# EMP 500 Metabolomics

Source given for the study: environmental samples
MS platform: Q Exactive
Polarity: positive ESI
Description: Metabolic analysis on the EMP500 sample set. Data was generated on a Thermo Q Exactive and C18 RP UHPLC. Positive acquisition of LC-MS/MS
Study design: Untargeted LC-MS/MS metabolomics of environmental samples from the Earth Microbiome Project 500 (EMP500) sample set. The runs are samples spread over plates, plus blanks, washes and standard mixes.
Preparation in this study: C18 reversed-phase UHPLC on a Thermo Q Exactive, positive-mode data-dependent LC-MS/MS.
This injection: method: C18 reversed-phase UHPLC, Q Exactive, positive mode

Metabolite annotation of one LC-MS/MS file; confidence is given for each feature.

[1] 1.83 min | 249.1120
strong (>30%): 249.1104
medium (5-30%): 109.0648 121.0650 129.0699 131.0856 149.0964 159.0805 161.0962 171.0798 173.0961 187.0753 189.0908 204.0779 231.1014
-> Unknown.

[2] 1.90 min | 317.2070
strong (>30%): 70.0654 [C4H8N+] 86.0965 [C5H12N+] 115.0865 [C5H11N2O+] 152.1069 [C9H14NO+] 157.1336 [C8H17N2O+] 159.0764 [C6H11N2O3+] 199.1441 [C10H19N2O2+] 215.1391 [C10H19N2O3+] 243.1337 [C11H19N2O4+] 299.1960 [C15H27N2O4+]
medium (5-30%): 83.0492 [C5H7O+] 137.0597 [C8H9O2+] 265.1430 283.1531
-> Likely formula C15H28N2O5 ([M+H]+, ion C15H29N2O5+).

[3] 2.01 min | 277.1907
strong (>30%): 156.1020 [C8H14NO2+] 178.0863 [C10H12NO2+]
medium (5-30%): 138.0913 [C8H12NO+] 196.1331 [C11H18NO2+]
weak (<5%): 132.0807 [C9H10N+] 134.0964 [C9H12N+] 160.0757 [C10H10NO+]
-> Level 4: C16H24N2O2 | [M+H]+.

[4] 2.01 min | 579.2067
strong (>30%): 167.0703 [C9H11O3+]
medium (5-30%): 168.0738 173.0598 [C11H9O2+] 181.0495 [C9H9O4+] 205.0858 [C12H13O3+] 233.0811 [C13H13O4+] 235.0962 [C13H15O4+] 387.1436 [C21H23O7+] 417.1543 [C22H25O8+] 579.2073 [C28H35O13+ (precursor)]
weak (<5%): 123.0441 [C7H7O2+]
-> Ion formula C28H35O13+; adduct and structure open. Likely class: Lignan glycosides.
Possible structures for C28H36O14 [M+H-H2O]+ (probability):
- COc1cc(C2OCC3(OC4OC(CO)C(O)C(O)C4O)C(c4cc(OC)c(O)c(OC)c4)OCC23)cc(OC)c1O, p=0.15
- other, p=0.85

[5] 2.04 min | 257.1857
strong (>30%): 70.0654 [C4H8N+]
medium (5-30%): 81.0700 [C6H9+] 95.0491 [C6H7O+] 97.1012 [C7H13+] 101.0597 [C5H9O2+] 109.0648 [C7H9O+] 115.0866 [C5H11N2O+] 116.0706 [C5H10NO2+] 142.1227 [C8H16NO+] 179.1066 [C11H15O2+] 194.1539 [C12H20NO+] 221.1174 239.1272 257.1855 [C13H25N2O3+ (precursor)]
-> Ion formula C13H25N2O3+; adduct and structure open.

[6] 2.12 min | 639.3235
strong (>30%): 86.0965 [C5H12N+] 116.0706 [C5H10NO2+] 120.0807 [C8H10N+] 251.1387 [C13H19N2O3+] 263.1387 [C14H19N2O3+] 265.1543 [C14H21N2O3+] 279.1334 [C14H19N2O4+] 293.1490 [C15H21N2O4+] 295.1645 [C15H23N2O4+] 313.1748 [C15H25N2O5+] 323.1598 [C16H23N2O5+]
medium (5-30%): 187.1440 [C9H19N2O2+] 221.1284 [C12H17N2O2+] 331.1859 [C15H27N2O6+]
-> Likely formula C30H46N4O11 ([M+H]+, ion C30H47N4O11+).
Possible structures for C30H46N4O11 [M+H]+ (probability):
- CC(C)CC(NC(=O)C(NCC(=O)C(O)C(O)C(O)CO)C(C)O)C(=O)NC(Cc1ccccc1)C(=O)N1CCCC1C(=O)O (in silico), p=0.18
- other, p=0.82

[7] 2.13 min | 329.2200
strong (>30%): 155.1067 [C9H15O2+] 175.1191 [C6H15N4O2+] 329.2180 [C15H29N4O4+ (precursor)]
medium (5-30%): 60.0560 70.0654 [C4H8N+] 95.0855 [C7H11+] 109.1012 [C8H13+] 112.0870 [C5H10N3+] 116.0706 [C5H10NO2+] 119.0855 [C9H11+] 125.0961 [C8H13O+] 137.0961 [C9H13O+] 158.0925 [C6H12N3O2+] 237.0910
-> Likely formula C15H28N4O4 ([M+H]+, ion C15H29N4O4+).

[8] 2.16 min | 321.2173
strong (>30%): 170.1175 [C9H16NO2+]
medium (5-30%): 126.1277 [C8H16N+] 152.1069 [C9H14NO+] 178.0862 [C10H12NO2+] 190.0862 [C11H12NO2+] 208.0968 [C11H14NO3+] 240.1591 [C13H22NO3+] 303.2060 [C18H27N2O2+] 321.2172 [C18H29N2O3+ (precursor)]
weak (<5%): 171.1210 172.0757 [C11H10NO+] 286.1793 [C18H24NO2+]
-> Best ion formula, uncertain: C18H29N2O3+.

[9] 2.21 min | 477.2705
strong (>30%): 116.0706 [C5H10NO2+] 120.0808 [C8H10N+] 187.1441 [C9H19N2O2+] 215.1392 [C10H19N2O3+] 263.1387 [C14H19N2O3+]
medium (5-30%): 70.0654 [C4H8N+] 86.0965 [C5H12N+] 101.0709 [C4H9N2O+] 362.2076 [C19H28N3O4+]
weak (<5%): 188.1478 264.1419
-> Likely formula C24H36N4O6 ([M+H]+, ion C24H37N4O6+).
Possible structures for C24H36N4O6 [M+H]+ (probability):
- CCC(C)C(NC(=O)C(N)C(C)O)C(=O)NC(Cc1ccccc1)C(=O)N1CCCC1C(=O)O (in silico), p=0.19
- CC(C)CC(NC(=O)C(N)C(C)O)C(=O)NC(Cc1ccccc1)C(=O)N1CCCC1C(=O)O (in silico), p=0.03
- other, p=0.78

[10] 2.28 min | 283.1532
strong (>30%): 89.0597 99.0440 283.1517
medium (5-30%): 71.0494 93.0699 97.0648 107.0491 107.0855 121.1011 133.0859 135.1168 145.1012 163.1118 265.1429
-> Not annotated.

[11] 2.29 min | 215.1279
strong (>30%): 109.1012 [C8H13+] 133.1012 [C10H13+] 151.1118 [C10H15O+] 215.1272 [C11H19O4+ (precursor)]
medium (5-30%): 67.0546 [C5H7+] 81.0700 [C6H9+] 91.0542 [C7H7+] 95.0855 [C7H11+] 107.0855 [C8H11+] 127.1117 155.1068 161.0961 [C11H13O+] 179.1066 [C11H15O2+] 197.1173 [C11H17O3+]
-> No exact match. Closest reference: Dodecanedioic acid, O=C(O)CCCCCCCCCCC(=O)O ([M+H]+ 231.1591), shifted by -16.0313 (-CH4). Formula C11H18O4, [M+H]+. Treat the relationship as a lead only.

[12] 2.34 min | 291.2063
strong (>30%): 170.1176 [C9H16NO2+] 178.0863 [C10H12NO2+]
medium (5-30%): 152.1070 [C9H14NO+] 210.1489 [C12H20NO2+]
weak (<5%): 160.0757 [C10H10NO+] 171.1210
-> Best ion formula, uncertain: C17H27N2O2+.

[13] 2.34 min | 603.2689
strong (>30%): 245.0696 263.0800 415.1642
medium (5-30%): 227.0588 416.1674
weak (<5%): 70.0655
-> No annotation.

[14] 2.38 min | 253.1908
strong (>30%): 253.1909 [C14H25N2O2+ (precursor)]
medium (5-30%): 87.0441 [C4H7O2+] 99.0440 [C5H7O2+] 121.0648 [C8H9O+] 122.0727 [C8H10O+•] 135.0805 [C9H11O+] 173.0962 201.0909 207.1858 [C13H23N2+] 219.1017 221.1650 [C13H21N2O+] 235.1328 235.1812 [C14H23N2O+] 237.1121
-> Ion formula C14H25N2O2+; adduct and structure open.

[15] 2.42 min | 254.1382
strong (>30%): 87.0442 [C4H7O2+] 121.0648 [C8H9O+] 122.0727 [C8H10O+•] 201.0910 [C13H13O2+] 219.1019 [C13H15O3+] 237.1123 [C13H17O4+]
medium (5-30%): 93.0699 [C7H9+] 99.0441 [C5H7O2+] 123.0807 [C8H11O+] 133.1011 [C10H13+] 135.0804 [C9H11O+] 145.1012 [C11H13+] 159.0806 [C11H11O+] 173.0961 [C12H13O+]
-> Ion formula C13H20NO4+; adduct and structure open.

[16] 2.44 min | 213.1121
strong (>30%): 121.1012 [C9H13+] 131.0856 [C10H11+] 149.0962 [C10H13O+] 213.1122 [C11H17O4+ (precursor)]
medium (5-30%): 67.0546 [C5H7+] 69.0702 [C5H9+] 79.0544 [C6H7+] 81.0700 [C6H9+] 83.0857 [C6H11+] 93.0699 [C7H9+] 105.0699 [C8H9+] 107.0855 [C8H11+] 167.1067 [C10H15O2+] 195.1017
-> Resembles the [M+H]+ spectrum of FA 12:2;O2 (m/z 229.1434); the precursor differs by -CH4. Ion C11H17O4+, neutral C11H16O4. The scaffold is a hypothesis.

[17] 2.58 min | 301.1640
strong (>30%): 135.1168 [C10H15+] 163.1118 [C11H15O+] 227.1280 [C12H19O4+]
medium (5-30%): 79.0544 [C6H7+] 81.0700 [C6H9+] 93.0699 [C7H9+] 95.0855 [C7H11+] 107.0855 [C8H11+] 119.0856 [C9H11+] 121.1012 [C9H13+] 132.0292 145.1012 [C11H13+] 181.1223 [C11H17O2+] 283.1533 [C15H23O5+]
-> Likely formula C15H24O6 ([M+H]+, ion C15H25O6+).

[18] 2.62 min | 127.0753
strong (>30%): 83.0493 [C5H7O+] 109.0285
medium (5-30%): 81.0337 [C5H5O+] 81.0701 [C6H9+] 109.1012 127.0754 [C7H11O2+ (precursor)]
-> Ion formula C7H11O2+; adduct and structure open.
Possible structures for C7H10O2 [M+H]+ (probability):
- 2-(Ethoxymethyl)furan, CCOCc1ccco1, p=0.36
- 2-(3,4-dihydro-2H-pyran-4-yl)acetaldehyde, O=CCC1C=COCC1, p=0.04
- other, p=0.60

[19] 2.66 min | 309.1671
strong (>30%): 309.1669 [C15H26NaO5+ (precursor)]
medium (5-30%): 81.0701 [C6H9+] 93.0699 [C7H9+] 95.0855 [C7H11+] 99.0441 [C5H7O2+] 107.0855 [C8H11+] 109.0648 [C7H9O+] 109.1012 [C8H13+] 111.0804 [C7H11O+] 119.0855 [C9H11+] 121.1012 [C9H13+] 123.0804 [C8H11O+] 125.0961 [C8H13O+] 291.1968
-> Ion formula C15H26NaO5+; adduct and structure open. This ion alone may not settle the call.

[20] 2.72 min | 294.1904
strong (>30%): 97.1012 [C7H13+] 125.0961 [C8H13O+] 203.1277 [C10H19O4+] 259.1537 [C13H23O5+]
medium (5-30%): 55.0547 [C4H7+] 83.0856 [C6H11+] 107.0855 [C8H11+] 135.0804 [C9H11O+] 153.0910 [C9H13O2+] 157.1223 [C9H17O2+] 171.1016 189.1121 [C9H17O4+] 227.1279 [C12H19O4+] 245.1382 [C12H21O5+]
-> Likely formula C13H24O6 ([M+NH4]+, ion C13H28NO6+).
Possible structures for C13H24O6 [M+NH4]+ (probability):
- 9-O-(2,3-dihydroxypropyl) 1-O-methyl nonanedioate, COC(=O)CCCCCCCC(=O)OCC(O)CO (in silico), p=0.09
- COC(=O)CCCCCCCC(=O)OC(CO)CO (in silico), p=0.03
- other, p=0.88

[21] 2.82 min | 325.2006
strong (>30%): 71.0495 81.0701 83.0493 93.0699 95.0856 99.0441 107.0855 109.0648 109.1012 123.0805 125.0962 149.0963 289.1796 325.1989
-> Unassigned.

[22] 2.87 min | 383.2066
strong (>30%): 71.0495 [C4H7O+] 99.0441 [C5H7O2+]
medium (5-30%): 83.0493 [C5H7O+] 95.0492 [C6H7O+] 95.0855 [C7H11+] 107.0856 [C8H11+] 109.0649 [C7H9O+] 123.0419 123.0804 [C8H11O+] 125.0962 [C8H13O+] 149.0962 [C10H13O+] 165.0911 [C10H13O2+] 209.1171 [C12H17O3+] 383.2032 [C20H31O7+ (precursor)]
-> Ion formula C20H31O7+; adduct and structure open. This ion alone may not settle the call.

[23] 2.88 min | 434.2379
strong (>30%): 95.0856 [C7H11+] 97.1013 [C7H13+] 99.0441 [C5H7O2+] 107.0856 [C8H11+] 109.1013 [C8H13+] 123.0804 [C8H11O+] 125.0962 [C8H13O+] 137.0598 [C8H9O2+] 183.1020 [C10H15O3+] 189.1122 [C9H17O4+] 213.1121 [C11H17O4+] 227.1279 [C12H19O4+] 245.1382 [C12H21O5+] 399.2004 [C20H31O8+]
-> Likely formula C20H32O9 ([M+NH4]+, ion C20H36NO9+).

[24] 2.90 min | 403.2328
strong (>30%): 81.0700 [C6H9+] 95.0855 [C7H11+] 123.0804 [C8H11O+] 125.0961 [C8H13O+] 151.0754 [C9H11O2+] 167.0704 [C9H11O3+] 187.0966 [C9H15O4+] 217.1435 [C11H21O4+] 243.1225 [C12H19O5+] 385.2208 [C20H33O7+]
medium (5-30%): 97.1012 [C7H13+] 99.0441 [C5H7O2+] 107.0855 [C8H11+] 141.0910 [C8H13O2+]
-> C20H35O8+ fits the precursor and fragments; [M+H]+ of C20H34O8. Structure not assigned.

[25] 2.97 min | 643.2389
strong (>30%): 167.0704 [C9H11O3+] 181.0496 [C9H9O4+] 191.0703 [C11H11O3+]
medium (5-30%): 131.0493 [C9H7O+] 163.0753 [C10H11O2+] 173.0599 [C11H9O2+] 205.0861 [C12H13O3+] 207.0653 [C11H11O4+] 225.0760 [C11H13O5+] 233.0810 [C13H13O4+] 235.0966 [C13H15O4+] 263.0914 [C14H15O5+] 387.1441 [C21H23O7+] 417.1545 [C22H25O8+]
-> Likely formula C33H38O13 ([M+H]+, ion C33H39O13+).

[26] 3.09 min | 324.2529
strong (>30%): 292.2266 [C18H30NO2+] 324.2530 [C19H34NO3+ (precursor)]
medium (5-30%): 81.0699 [C6H9+] 93.0699 [C7H9+] 95.0855 [C7H11+] 99.0440 [C5H7O2+] 107.0855 [C8H11+] 109.1012 [C8H13+] 123.0804 [C8H11O+] 125.0962 [C8H13O+] 138.1277 [C9H16N+]
weak (<5%): 71.0494 [C4H7O+] 97.0648 [C6H9O+] 109.0648 [C7H9O+]
-> Ion formula C19H34NO3+; adduct and structure open.

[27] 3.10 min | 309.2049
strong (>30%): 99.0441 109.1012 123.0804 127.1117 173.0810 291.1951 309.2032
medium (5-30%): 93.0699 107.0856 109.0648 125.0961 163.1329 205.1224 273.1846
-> Unknown.

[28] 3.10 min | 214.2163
strong (>30%): 196.2060 [C13H26N+] 214.2166 [C13H28NO+ (precursor)]
medium (5-30%): 57.0703 [C4H9+] 67.0546 [C5H7+] 71.0858 [C5H11+] 81.0700 [C6H9+] 85.1013 [C6H13+] 95.0855 [C7H11+] 99.0805 [C6H11O+] 109.1012 [C8H13+] 113.0961 [C7H13O+]
weak (<5%): 55.0547 [C4H7+] 69.0702 [C5H9+] 123.1168
-> Likely formula C13H27NO ([M+H]+, ion C13H28NO+).

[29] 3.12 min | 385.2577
strong (>30%): 67.0545 [C5H7+] 81.0700 [C6H9+] 93.0699 [C7H9+] 95.0855 [C7H11+] 97.1012 [C7H13+] 99.0440 [C5H7O2+] 99.0804 [C6H11O+] 107.0855 [C8H11+] 109.1012 [C8H13+] 119.0855 [C9H11+] 123.0804 [C8H11O+] 125.0961 [C8H13O+] 275.1998 [C18H27O2+] 293.2104 [C18H29O3+]
-> Best ion formula, uncertain: C21H37O6+.

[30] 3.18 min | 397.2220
strong (>30%): 93.0699 [C7H9+] 95.0855 [C7H11+] 97.1012 [C7H13+] 99.0441 [C5H7O2+] 107.0855 [C8H11+] 109.1012 [C8H13+] 125.0961 [C8H13O+] 127.1117 [C8H15O+] 147.1169 [C11H15+] 153.0910 [C9H13O2+] 155.1067 [C9H15O2+] 189.1121 [C9H17O4+] 209.1172 [C12H17O3+] 397.2204 [C21H33O7+ (precursor)]
-> Ion formula C21H33O7+; adduct and structure open. This ion alone may not settle the call.

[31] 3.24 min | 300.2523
strong (>30%): 89.0597 95.0855 [C7H11+] 112.0757 [C6H10NO+] 130.0863 [C6H12NO2+] 133.0859 211.1328 283.1753 300.2524 [C17H34NO3+ (precursor)]
medium (5-30%): 69.0702 [C5H9+] 81.0700 [C6H9+] 125.0962 [C8H13O+] 142.1591 [C9H20N+] 265.1431 282.2412
-> Ion formula C17H34NO3+; adduct and structure open.

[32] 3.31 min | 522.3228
strong (>30%): 107.0855 [C8H11+] 109.1012 [C8H13+] 126.0219 [C2H8NO3S+] 145.1012 [C11H13+] 159.1169 [C12H15+] 253.1950 [C19H25+] 379.2997 [C27H39O+] 504.3139 [C29H46NO4S+]
medium (5-30%): 81.0700 [C6H9+] 95.0855 [C7H11+] 97.1012 [C7H13+] 125.0961 [C8H13O+] 133.1012 [C10H13+] 250.1104 [C10H20NO4S+]
-> Ion formula C29H48NO5S+; adduct and structure open. Likely class: Steroids and steroid derivatives.

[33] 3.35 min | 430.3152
strong (>30%): 99.0440 [C5H7O2+] 107.0855 [C8H11+] 125.0961 [C8H13O+] 127.1117 [C8H15O+] 155.1066 [C9H15O2+] 165.1274 [C11H17O+] 169.1223 [C10H17O2+] 221.1535 [C14H21O2+] 359.2584 [C23H35O3+] 377.2693 [C23H37O4+] 395.2803 [C23H39O5+]
medium (5-30%): 109.1012 [C8H13+] 123.0803 [C8H11O+] 151.1118 [C10H15O+]
-> Likely formula C23H40O6 ([M+NH4]+, ion C23H44NO6+).
